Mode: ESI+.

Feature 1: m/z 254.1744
57.070 (10, C4H9+), 69.070 (8, C5H9+), 81.070 (24, C6H9+), 95.049 (5, C6H7O+), 95.085 (44, C7H11+), 107.085 (10, C8H11+), 109.065 (7, C7H9O+), 109.101 (13, C8H13+), 121.101 (7), 123.080 (21, C8H11O+), 123.116 (14), 124.075 (20, C7H10NO+), 137.132 (100, C10H17+), 138.136 (5), 147.116 (8, C11H15+), 165.127 (71, C11H17O+ loss of C3H7NO2), 166.130 (4), 184.096 (18, C9H14NO3+ loss of C5H10), 198.054 (10), 236.164 (5, C14H22NO2+ loss of H2O), 254.175 (11, C14H24NO3+ precursor)
Best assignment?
Composition C14H24NO3+; not identified further. Eluted at 4.9 min.

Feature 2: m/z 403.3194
71.049 (23, C4H7O+), 81.070 (71, C6H9+), 93.070 (43, C7H9+), 95.085 (76, C7H11+), 105.070 (22, C8H9+), 107.085 (57, C8H11+), 109.101 (83, C8H13+), 119.085 (35, C9H11+), 121.101 (59), 123.117 (41), 127.111 (27, C8H15O+), 133.101 (45, C10H13+), 135.117 (100, C10H15+), 145.101 (18, C11H13+), 147.116 (35, C11H15+), 149.132 (57, C11H17+), 153.127 (43, C10H17O+), 159.116 (21, C12H15+), 161.132 (24, C12H17+), 163.148 (19, C12H19+), 175.148 (20, C13H19+), 177.163 (23, C13H21+), 195.137 (20, C12H19O2+), 203.179 (46, C15H23+), 317.247 (37, C21H33O2+ loss of C5H10O), 363.215 (20), 385.309 (38, C26H41O2+ loss of H2O), 403.319 (23, C26H43O3+ precursor)
Annotation?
Composition C26H43O3+; not identified further. Eluted at 4.9 min.

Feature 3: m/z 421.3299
69.070 (22, C5H9+), 71.049 (21, C4H7O+), 81.070 (69, C6H9+), 83.085 (20, C6H11+), 93.070 (38, C7H9+), 95.085 (75, C7H11+), 99.080 (21, C6H11O+), 105.070 (20, C8H9+), 107.085 (57, C8H11+), 109.101 (81, C8H13+), 119.085 (30, C9H11+), 121.101 (54), 123.055 (39), 123.116 (42), 127.111 (28, C8H15O+), 133.101 (41, C10H13+), 135.116 (100, C10H15+), 147.116 (31, C11H15+), 149.132 (49, C11H17+), 153.127 (53), 159.116 (25, C12H15+), 161.132 (22, C12H17+), 163.148 (22, C12H19+), 195.137 (27), 203.179 (41, C15H23+), 317.247 (37), 385.309 (45, C26H41O2+ loss of 2 H2O), 403.319 (35, C26H43O3+ loss of H2O)
Annotation?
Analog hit: Panaxatriol | CC1(C)CCCC(C)(C2CCC3(C)C2C(O)CC2C4(C)CCC(O)C(C)(C)C4C(O)CC23C)O1 | [M+H]+ | delta -56.0626 | -C4H8. That gives C26H44O4 ([M+H]+). The link is tentative. Eluted at 4.9 min.

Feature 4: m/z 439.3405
69.070 (45, C5H9+), 81.070 (89, C6H9+), 83.085 (36, C6H11+), 93.070 (52, C7H9+), 95.085 (98, C7H11+), 105.070 (26, C8H9+), 107.085 (72, C8H11+), 109.101 (100, C8H13+), 119.085 (42, C9H11+), 121.101 (74), 123.116 (67), 127.111 (32, C8H15O+), 133.101 (53, C10H13+), 135.116 (93, C10H15+), 145.101 (29, C11H13+), 147.116 (42, C11H15+), 149.132 (56, C11H17+), 153.127 (53, C10H17O+), 159.116 (30, C12H15+), 161.132 (37, C12H17+), 163.148 (26, C12H19+), 189.103 (27), 195.138 (32, C12H19O2+), 203.179 (47, C15H23+), 317.246 (50), 385.309 (76, C26H41O2+ loss of 3 H2O), 403.319 (98, C26H43O3+ loss of 2 H2O), 421.273 (72)
Identity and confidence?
Composition C26H47O5+; not identified further. Another ion of the same compound would help confirm this. Eluted at 4.9 min.

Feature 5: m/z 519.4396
71.049 (23, C4H7O+), 81.070 (65, C6H9+), 93.070 (46, C7H9+), 95.085 (94, C7H11+), 105.070 (21, C8H9+), 107.085 (58, C8H11+), 109.101 (100, C8H13+), 113.096 (24, C7H13O+), 119.085 (37, C9H11+), 121.101 (99), 123.116 (46), 127.111 (47, C8H15O+), 133.101 (43, C10H13+), 135.116 (78, C10H15+), 147.116 (42, C11H15+), 149.132 (71, C11H17+), 153.127 (45, C10H17O+), 159.116 (22, C12H15+), 161.132 (47, C12H17+), 163.148 (48, C12H19+), 173.132 (22, C13H17+), 175.148 (38, C13H19+), 177.163 (21), 189.163 (49, C14H21+), 201.163 (20, C15H21+), 203.179 (36, C15H23+), 465.408 (21, C33H53O+ loss of 3 H2O), 483.418 (22, C33H55O2+ loss of 2 H2O)
What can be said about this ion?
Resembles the [M+H]+ spectrum of Panaxadiol (CC1(C)CCCC(C)(C2CCC3(C)C2C(O)CC2C4(C)CCC(O)C(C)(C)C4CCC23C)O1, m/z 461.3989); the precursor differs by +C3H6O. Ion C33H59O4+, neutral C33H58O4. The formula is firmer than the structure. Eluted at 4.9 min.

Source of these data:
Sample origin: Alternaria
Mass spectrometer: Q Exactive
Study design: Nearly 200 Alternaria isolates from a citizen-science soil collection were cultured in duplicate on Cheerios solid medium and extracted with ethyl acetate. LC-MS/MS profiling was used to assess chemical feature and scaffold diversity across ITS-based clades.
Extract: ethyl acetate
Method: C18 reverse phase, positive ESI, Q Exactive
Time: 3 weeks
Material: fungal culture extract
Title: Chemical and Genetic Fungal Diversity
Tags: LCMS, ALTERNARIA
